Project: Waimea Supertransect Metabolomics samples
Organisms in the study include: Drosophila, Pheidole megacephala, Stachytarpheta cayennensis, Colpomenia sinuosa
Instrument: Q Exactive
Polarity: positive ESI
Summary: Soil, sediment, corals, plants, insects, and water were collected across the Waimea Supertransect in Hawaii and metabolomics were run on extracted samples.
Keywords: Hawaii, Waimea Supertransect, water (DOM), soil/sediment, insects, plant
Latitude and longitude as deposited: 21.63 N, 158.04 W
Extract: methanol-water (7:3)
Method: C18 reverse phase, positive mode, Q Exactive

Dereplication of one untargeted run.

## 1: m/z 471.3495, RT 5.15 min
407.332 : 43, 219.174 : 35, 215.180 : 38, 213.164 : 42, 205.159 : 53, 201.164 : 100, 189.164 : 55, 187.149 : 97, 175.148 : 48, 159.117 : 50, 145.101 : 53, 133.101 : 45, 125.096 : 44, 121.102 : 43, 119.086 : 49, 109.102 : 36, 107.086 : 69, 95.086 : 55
Likely formula C30H46O4 ([M+H]+, ion C30H47O4+).
Possible structures (probability): CC1(C)CCC2(C(=O)O)CCC3(C)C(=CCC4C5(C)CCC(=O)C(C)(CO)C5CCC43C)C2C1 as [M+H]+: 4%; C=C(C)C1CCC2(C(=O)O)CCC3(C)C(CCC4C5(C)CCC(=O)C(C)(C)C5C(O)CC43C)C12 as [M+H]+: 4%; Asiatic Acid, CC1CCC2(C(=O)O)CCC3(C)C(=CCC4C5(C)CC(O)C(O)C(C)(CO)C5CCC43C)C2C1C as [M+H-H2O]+: 3%; other: 89%
Assigned peaks: 407.332 C29H43O+ (CH2O2 + H2O lost); 215.180 C16H23+; 213.164 C16H21+; 205.159 C14H21O+; 201.164 C15H21+; 189.164 C14H21+; 187.149 C14H19+; 175.148 C13H19+; 159.117 C12H15+; 145.101 C11H13+; 133.101 C10H13+; 125.096 C8H13O+; 121.102 C9H13+; 119.086 C9H11+; 109.102 C8H13+; 107.086 C8H11+; 95.086 C7H11+

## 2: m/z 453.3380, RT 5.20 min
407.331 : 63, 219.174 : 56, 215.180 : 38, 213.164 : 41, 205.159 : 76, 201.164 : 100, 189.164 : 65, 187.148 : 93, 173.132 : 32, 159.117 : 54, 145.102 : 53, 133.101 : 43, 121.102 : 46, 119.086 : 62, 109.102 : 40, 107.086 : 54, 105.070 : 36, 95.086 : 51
The ion is C30H45O3+.
Assigned peaks: 407.331 C29H43O+ (CH2O2 lost); 219.174 C15H23O+; 215.180 C16H23+; 213.164 C16H21+; 205.159 C14H21O+; 201.164 C15H21+; 189.164 C14H21+; 187.148 C14H19+; 173.132 C13H17+; 159.117 C12H15+; 145.102 C11H13+; 133.101 C10H13+; 121.102 C9H13+; 119.086 C9H11+; 109.102 C8H13+; 107.086 C8H11+; 105.070 C8H9+; 95.086 C7H11+

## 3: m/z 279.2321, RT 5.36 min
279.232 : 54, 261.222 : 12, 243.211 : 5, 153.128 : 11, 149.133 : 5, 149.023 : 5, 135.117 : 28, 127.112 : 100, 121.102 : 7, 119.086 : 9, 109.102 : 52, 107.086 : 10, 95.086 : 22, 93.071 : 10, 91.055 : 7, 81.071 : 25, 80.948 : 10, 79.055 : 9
Ion formula probably C18H31O2+.
Assigned peaks: 279.232 C18H31O2+ precursor; 261.222 C18H29O+ (H2O lost); 243.211 C18H27+ (2 H2O lost); 153.128 C10H17O+; 149.133 C11H17+; 135.117 C10H15+; 127.112 C8H15O+; 121.102 C9H13+; 119.086 C9H11+; 109.102 C8H13+; 107.086 C8H11+; 95.086 C7H11+; 93.071 C7H9+; 91.055 C7H7+; 81.071 C6H9+; 79.055 C6H7+

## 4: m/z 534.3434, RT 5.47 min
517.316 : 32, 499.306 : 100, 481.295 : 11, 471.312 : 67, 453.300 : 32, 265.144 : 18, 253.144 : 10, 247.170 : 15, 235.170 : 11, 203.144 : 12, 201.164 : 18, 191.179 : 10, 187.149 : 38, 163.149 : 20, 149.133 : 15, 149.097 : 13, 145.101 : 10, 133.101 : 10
Likely formula C30H44O7 ([M+NH4]+, ion C30H48NO7+).
Assigned peaks: 517.316 C30H45O7+ (NH3 lost); 499.306 C30H43O6+ (H2O + NH3 lost); 471.312 C29H43O5+ (CH5NO2 lost); 453.300 C29H41O4+ (CH7NO3 lost); 265.144 C15H21O4+; 253.144 C14H21O4+; 247.170 C16H23O2+; 235.170 C15H23O2+; 203.144 C14H19O+; 201.164 C15H21+; 187.149 C14H19+; 163.149 C12H19+; 149.133 C11H17+; 149.097 C10H13O+; 145.101 C11H13+; 133.101 C10H13+

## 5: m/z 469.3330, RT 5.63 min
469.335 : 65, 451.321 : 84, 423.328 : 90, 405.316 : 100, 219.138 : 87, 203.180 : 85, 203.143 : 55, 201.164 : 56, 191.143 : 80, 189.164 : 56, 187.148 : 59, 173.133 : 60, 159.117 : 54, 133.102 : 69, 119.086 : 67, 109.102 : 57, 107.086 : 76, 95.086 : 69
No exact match. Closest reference: Asiatic Acid, CC1CCC2(C(=O)O)CCC3(C)C(=CCC4C5(C)CC(O)C(O)C(C)(CO)C5CCC43C)C2C1C ([M+H-H2O]+ 471.3469), shifted by -2.0157 (-H2). Ion formula C30H45O4+. The formula is firmer than the structure.
Assigned peaks: 469.335 C30H45O4+ precursor; 451.321 C30H43O3+ (H2O lost); 423.328 C29H43O2+ (CH2O2 lost); 405.316 C29H41O+ (CH2O2 + H2O lost); 203.180 C15H23+; 203.143 C14H19O+; 201.164 C15H21+; 191.143 C13H19O+; 189.164 C14H21+; 187.148 C14H19+; 173.133 C13H17+; 159.117 C12H15+; 133.102 C10H13+; 119.086 C9H11+; 109.102 C8H13+; 107.086 C8H11+; 95.086 C7H11+

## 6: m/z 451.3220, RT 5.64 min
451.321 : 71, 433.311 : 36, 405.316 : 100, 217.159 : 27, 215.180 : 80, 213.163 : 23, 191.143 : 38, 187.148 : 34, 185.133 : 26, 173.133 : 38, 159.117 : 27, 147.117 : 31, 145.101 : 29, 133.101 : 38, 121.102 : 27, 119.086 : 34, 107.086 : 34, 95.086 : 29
The ion is C30H43O3+. Co-elutes with 5, which gives this ion as a fragment: possibly formed in the source.
Assigned peaks: 451.321 C30H43O3+ precursor; 433.311 C30H41O2+ (H2O lost); 405.316 C29H41O+ (CH2O2 lost); 217.159 C15H21O+; 215.180 C16H23+; 191.143 C13H19O+; 187.148 C14H19+; 185.133 C14H17+; 173.133 C13H17+; 159.117 C12H15+; 147.117 C11H15+; 145.101 C11H13+; 133.101 C10H13+; 121.102 C9H13+; 119.086 C9H11+; 107.086 C8H11+; 95.086 C7H11+

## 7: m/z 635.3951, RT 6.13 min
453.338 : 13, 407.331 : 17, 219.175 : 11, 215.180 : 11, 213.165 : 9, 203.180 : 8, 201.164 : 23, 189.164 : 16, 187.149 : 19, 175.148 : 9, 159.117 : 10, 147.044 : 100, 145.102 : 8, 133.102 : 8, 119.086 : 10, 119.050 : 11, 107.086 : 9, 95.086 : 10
Likely formula C39H54O7 ([M+H]+, ion C39H55O7+).
Assigned peaks: 453.338 C30H45O3+; 407.331 C29H43O+; 219.175 C15H23O+; 215.180 C16H23+; 213.165 C16H21+; 203.180 C15H23+; 201.164 C15H21+; 189.164 C14H21+; 187.149 C14H19+; 175.148 C13H19+; 159.117 C12H15+; 147.044 C9H7O2+; 145.102 C11H13+; 133.102 C10H13+; 119.086 C9H11+; 119.050 C8H7O+; 107.086 C8H11+; 95.086 C7H11+

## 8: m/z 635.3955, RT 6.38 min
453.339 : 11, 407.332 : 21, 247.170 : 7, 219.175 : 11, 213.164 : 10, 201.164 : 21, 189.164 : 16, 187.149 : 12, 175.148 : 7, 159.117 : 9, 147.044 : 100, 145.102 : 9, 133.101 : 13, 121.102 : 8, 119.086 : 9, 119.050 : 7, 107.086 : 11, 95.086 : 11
Likely formula C39H54O7 ([M+H]+, ion C39H55O7+).
Assigned peaks: 453.339 C30H45O3+; 407.332 C29H43O+; 247.170 C16H23O2+; 219.175 C15H23O+; 213.164 C16H21+; 201.164 C15H21+; 189.164 C14H21+; 187.149 C14H19+; 175.148 C13H19+; 159.117 C12H15+; 147.044 C9H7O2+; 145.102 C11H13+; 133.101 C10H13+; 121.102 C9H13+; 119.086 C9H11+; 119.050 C8H7O+; 107.086 C8H11+; 95.086 C7H11+

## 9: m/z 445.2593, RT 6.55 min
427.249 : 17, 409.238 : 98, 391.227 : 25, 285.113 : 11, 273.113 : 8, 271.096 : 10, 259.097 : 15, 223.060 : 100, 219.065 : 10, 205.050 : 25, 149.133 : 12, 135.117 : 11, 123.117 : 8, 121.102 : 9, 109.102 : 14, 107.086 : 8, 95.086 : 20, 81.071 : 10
The ion is C26H37O6+.
Assigned peaks: 427.249 C26H35O5+ (H2O lost); 409.238 C26H33O4+ (2 H2O lost); 391.227 C26H31O3+ (3 H2O lost); 285.113 C17H17O4+; 273.113 C16H17O4+; 271.096 C16H15O4+; 259.097 C15H15O4+; 223.060 C11H11O5+; 219.065 C12H11O4+; 205.050 C11H9O4+; 149.133 C11H17+; 135.117 C10H15+; 123.117 C9H15+; 121.102 C9H13+; 109.102 C8H13+; 107.086 C8H11+; 95.086 C7H11+; 81.071 C6H9+

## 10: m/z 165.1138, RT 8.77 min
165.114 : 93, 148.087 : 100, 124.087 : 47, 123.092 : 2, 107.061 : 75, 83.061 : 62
The ion is C8H13N4+.
Assigned peaks: 165.114 C8H13N4+ precursor; 148.087 C8H10N3+ (NH3 lost); 124.087 C6H10N3+ (C2H3N lost); 107.061 C6H7N2+ (C2H6N2 lost); 83.061 C4H7N2+ (C4H6N2 lost)

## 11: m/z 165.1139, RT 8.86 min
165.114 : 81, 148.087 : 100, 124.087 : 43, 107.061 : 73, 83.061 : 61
The ion is C8H13N4+.
Assigned peaks: 165.114 C8H13N4+ precursor; 148.087 C8H10N3+ (NH3 lost); 124.087 C6H10N3+ (C2H3N lost); 107.061 C6H7N2+ (C2H6N2 lost); 83.061 C4H7N2+ (C4H6N2 lost)

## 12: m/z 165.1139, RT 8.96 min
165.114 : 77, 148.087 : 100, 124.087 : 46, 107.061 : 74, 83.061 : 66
The ion is C8H13N4+.
Assigned peaks: 165.114 C8H13N4+ precursor; 148.087 C8H10N3+ (NH3 lost); 124.087 C6H10N3+ (C2H3N lost); 107.061 C6H7N2+ (C2H6N2 lost); 83.061 C4H7N2+ (C4H6N2 lost)

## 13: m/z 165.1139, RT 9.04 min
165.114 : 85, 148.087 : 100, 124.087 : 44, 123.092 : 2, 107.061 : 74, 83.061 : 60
The ion is C8H13N4+.
Assigned peaks: 165.114 C8H13N4+ precursor; 148.087 C8H10N3+ (NH3 lost); 124.087 C6H10N3+ (C2H3N lost); 107.061 C6H7N2+ (C2H6N2 lost); 83.061 C4H7N2+ (C4H6N2 lost)

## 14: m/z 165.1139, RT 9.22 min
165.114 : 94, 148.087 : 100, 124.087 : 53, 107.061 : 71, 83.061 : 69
The ion is C8H13N4+.
Assigned peaks: 165.114 C8H13N4+ precursor; 148.087 C8H10N3+ (NH3 lost); 124.087 C6H10N3+ (C2H3N lost); 107.061 C6H7N2+ (C2H6N2 lost); 83.061 C4H7N2+ (C4H6N2 lost)

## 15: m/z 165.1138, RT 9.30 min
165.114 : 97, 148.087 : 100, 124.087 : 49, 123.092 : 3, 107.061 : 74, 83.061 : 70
The ion is C8H13N4+.
Assigned peaks: 165.114 C8H13N4+ precursor; 148.087 C8H10N3+ (NH3 lost); 124.087 C6H10N3+ (C2H3N lost); 107.061 C6H7N2+ (C2H6N2 lost); 83.061 C4H7N2+ (C4H6N2 lost)

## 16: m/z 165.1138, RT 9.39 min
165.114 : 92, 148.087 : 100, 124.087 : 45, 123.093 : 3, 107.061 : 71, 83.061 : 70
The ion is C8H13N4+.
Assigned peaks: 165.114 C8H13N4+ precursor; 148.087 C8H10N3+ (NH3 lost); 124.087 C6H10N3+ (C2H3N lost); 107.061 C6H7N2+ (C2H6N2 lost); 83.061 C4H7N2+ (C4H6N2 lost)

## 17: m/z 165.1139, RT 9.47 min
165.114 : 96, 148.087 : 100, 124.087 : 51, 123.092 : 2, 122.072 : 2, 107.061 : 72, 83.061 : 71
The ion is C8H13N4+.
Assigned peaks: 165.114 C8H13N4+ precursor; 148.087 C8H10N3+ (NH3 lost); 124.087 C6H10N3+ (C2H3N lost); 107.061 C6H7N2+ (C2H6N2 lost); 83.061 C4H7N2+ (C4H6N2 lost)

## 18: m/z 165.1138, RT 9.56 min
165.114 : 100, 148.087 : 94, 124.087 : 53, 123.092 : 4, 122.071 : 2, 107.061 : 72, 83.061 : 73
The ion is C8H13N4+.
Assigned peaks: 165.114 C8H13N4+ precursor; 148.087 C8H10N3+ (NH3 lost); 124.087 C6H10N3+ (C2H3N lost); 123.092 C7H11N2+ (CH2N2 lost); 107.061 C6H7N2+ (C2H6N2 lost); 83.061 C4H7N2+ (C4H6N2 lost)

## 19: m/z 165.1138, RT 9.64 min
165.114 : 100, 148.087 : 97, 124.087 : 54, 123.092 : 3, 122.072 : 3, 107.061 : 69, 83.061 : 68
The ion is C8H13N4+.
Assigned peaks: 165.114 C8H13N4+ precursor; 148.087 C8H10N3+ (NH3 lost); 124.087 C6H10N3+ (C2H3N lost); 107.061 C6H7N2+ (C2H6N2 lost); 83.061 C4H7N2+ (C4H6N2 lost)

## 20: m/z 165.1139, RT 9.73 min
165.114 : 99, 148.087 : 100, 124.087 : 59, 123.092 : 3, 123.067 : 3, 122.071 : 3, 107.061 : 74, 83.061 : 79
The ion is C8H13N4+.
Assigned peaks: 165.114 C8H13N4+ precursor; 148.087 C8H10N3+ (NH3 lost); 124.087 C6H10N3+ (C2H3N lost); 107.061 C6H7N2+ (C2H6N2 lost); 83.061 C4H7N2+ (C4H6N2 lost)

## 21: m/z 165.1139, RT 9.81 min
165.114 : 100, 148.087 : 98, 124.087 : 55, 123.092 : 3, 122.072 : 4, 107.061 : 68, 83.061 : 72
The ion is C8H13N4+.
Assigned peaks: 165.114 C8H13N4+ precursor; 148.087 C8H10N3+ (NH3 lost); 124.087 C6H10N3+ (C2H3N lost); 107.061 C6H7N2+ (C2H6N2 lost); 83.061 C4H7N2+ (C4H6N2 lost)

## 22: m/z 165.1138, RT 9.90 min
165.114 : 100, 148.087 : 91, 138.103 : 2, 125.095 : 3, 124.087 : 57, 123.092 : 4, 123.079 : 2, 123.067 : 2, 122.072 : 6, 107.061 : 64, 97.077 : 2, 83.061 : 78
The ion is C8H13N4+.
Assigned peaks: 165.114 C8H13N4+ precursor; 148.087 C8H10N3+ (NH3 lost); 124.087 C6H10N3+ (C2H3N lost); 123.092 C7H11N2+ (CH2N2 lost); 122.072 C6H8N3+ (C2H5N lost); 107.061 C6H7N2+ (C2H6N2 lost); 83.061 C4H7N2+ (C4H6N2 lost)

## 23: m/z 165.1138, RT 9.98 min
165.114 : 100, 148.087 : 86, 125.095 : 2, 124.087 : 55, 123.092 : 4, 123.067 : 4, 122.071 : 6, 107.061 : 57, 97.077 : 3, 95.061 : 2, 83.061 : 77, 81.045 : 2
The ion is C8H13N4+.
Assigned peaks: 165.114 C8H13N4+ precursor; 148.087 C8H10N3+ (NH3 lost); 124.087 C6H10N3+ (C2H3N lost); 123.092 C7H11N2+ (CH2N2 lost); 123.067 C5H7N4+ (C3H6 lost); 122.071 C6H8N3+ (C2H5N lost); 107.061 C6H7N2+ (C2H6N2 lost); 83.061 C4H7N2+ (C4H6N2 lost)

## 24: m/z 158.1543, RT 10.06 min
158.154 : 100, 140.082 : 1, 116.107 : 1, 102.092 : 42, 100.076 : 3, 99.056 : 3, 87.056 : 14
Likely formula C9H19NO ([M+H]+, ion C9H20NO+).
Assigned peaks: 158.154 C9H20NO+ precursor; 102.092 C5H12NO+ (C4H8 lost); 100.076 C5H10NO+ (C4H10 lost)

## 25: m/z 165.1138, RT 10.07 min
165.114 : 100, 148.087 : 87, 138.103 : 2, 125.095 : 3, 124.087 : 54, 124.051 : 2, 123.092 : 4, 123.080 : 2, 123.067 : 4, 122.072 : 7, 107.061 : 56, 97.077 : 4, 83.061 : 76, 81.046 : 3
The ion is C8H13N4+.
Assigned peaks: 165.114 C8H13N4+ precursor; 148.087 C8H10N3+ (NH3 lost); 124.087 C6H10N3+ (C2H3N lost); 123.092 C7H11N2+ (CH2N2 lost); 123.067 C5H7N4+ (C3H6 lost); 122.072 C6H8N3+ (C2H5N lost); 107.061 C6H7N2+ (C2H6N2 lost); 97.077 C5H9N2+ (C3H4N2 lost); 83.061 C4H7N2+ (C4H6N2 lost)

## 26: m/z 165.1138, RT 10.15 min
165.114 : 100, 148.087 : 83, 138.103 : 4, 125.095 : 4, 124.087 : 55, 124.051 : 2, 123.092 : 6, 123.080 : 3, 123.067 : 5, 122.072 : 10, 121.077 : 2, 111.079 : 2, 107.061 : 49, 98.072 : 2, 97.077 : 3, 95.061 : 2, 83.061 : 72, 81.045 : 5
The ion is C8H13N4+.
Assigned peaks: 165.114 C8H13N4+ precursor; 148.087 C8H10N3+ (NH3 lost); 138.103 C7H12N3+ (HCN lost); 124.087 C6H10N3+ (C2H3N lost); 123.092 C7H11N2+ (CH2N2 lost); 123.067 C5H7N4+ (C3H6 lost); 122.072 C6H8N3+ (C2H5N lost); 107.061 C6H7N2+ (C2H6N2 lost); 97.077 C5H9N2+ (C3H4N2 lost); 83.061 C4H7N2+ (C4H6N2 lost); 81.045 C4H5N2+ (C4H8N2 lost)

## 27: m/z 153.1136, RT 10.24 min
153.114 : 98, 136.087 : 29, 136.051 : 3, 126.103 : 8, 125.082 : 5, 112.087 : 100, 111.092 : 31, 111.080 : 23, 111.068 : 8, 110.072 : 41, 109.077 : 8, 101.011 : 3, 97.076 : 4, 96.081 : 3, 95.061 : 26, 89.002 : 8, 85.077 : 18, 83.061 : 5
The ion is C7H13N4+.
Assigned peaks: 153.114 C7H13N4+ precursor; 136.087 C7H10N3+ (NH3 lost); 126.103 C6H12N3+ (HCN lost); 125.082 C5H9N4+ (C2H4 lost); 112.087 C5H10N3+ (C2H3N lost); 111.092 C6H11N2+ (CH2N2 lost); 111.068 C4H7N4+ (C3H6 lost); 110.072 C5H8N3+ (C2H5N lost); 109.077 C6H9N2+ (CH4N2 lost); 97.076 C5H9N2+ (C2H4N2 lost); 95.061 C5H7N2+ (C2H6N2 lost); 85.077 C4H9N2+ (C3H4N2 lost); 83.061 C4H7N2+ (C3H6N2 lost)

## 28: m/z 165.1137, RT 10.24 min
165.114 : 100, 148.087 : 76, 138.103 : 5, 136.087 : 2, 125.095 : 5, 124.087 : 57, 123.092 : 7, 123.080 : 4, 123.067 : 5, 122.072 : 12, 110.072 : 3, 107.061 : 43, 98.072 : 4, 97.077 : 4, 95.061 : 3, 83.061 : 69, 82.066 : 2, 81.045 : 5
The ion is C8H13N4+.
Assigned peaks: 165.114 C8H13N4+ precursor; 148.087 C8H10N3+ (NH3 lost); 138.103 C7H12N3+ (HCN lost); 124.087 C6H10N3+ (C2H3N lost); 123.092 C7H11N2+ (CH2N2 lost); 123.067 C5H7N4+ (C3H6 lost); 122.072 C6H8N3+ (C2H5N lost); 107.061 C6H7N2+ (C2H6N2 lost); 98.072 C4H8N3+ (C4H5N lost); 97.077 C5H9N2+ (C3H4N2 lost); 83.061 C4H7N2+ (C4H6N2 lost); 81.045 C4H5N2+ (C4H8N2 lost)

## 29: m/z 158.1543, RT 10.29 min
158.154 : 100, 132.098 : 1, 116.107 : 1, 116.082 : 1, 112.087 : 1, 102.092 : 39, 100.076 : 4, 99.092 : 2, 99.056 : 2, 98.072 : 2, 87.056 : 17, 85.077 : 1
Likely formula C9H19NO ([M+H]+, ion C9H20NO+).
Assigned peaks: 158.154 C9H20NO+ precursor; 102.092 C5H12NO+ (C4H8 lost); 100.076 C5H10NO+ (C4H10 lost)
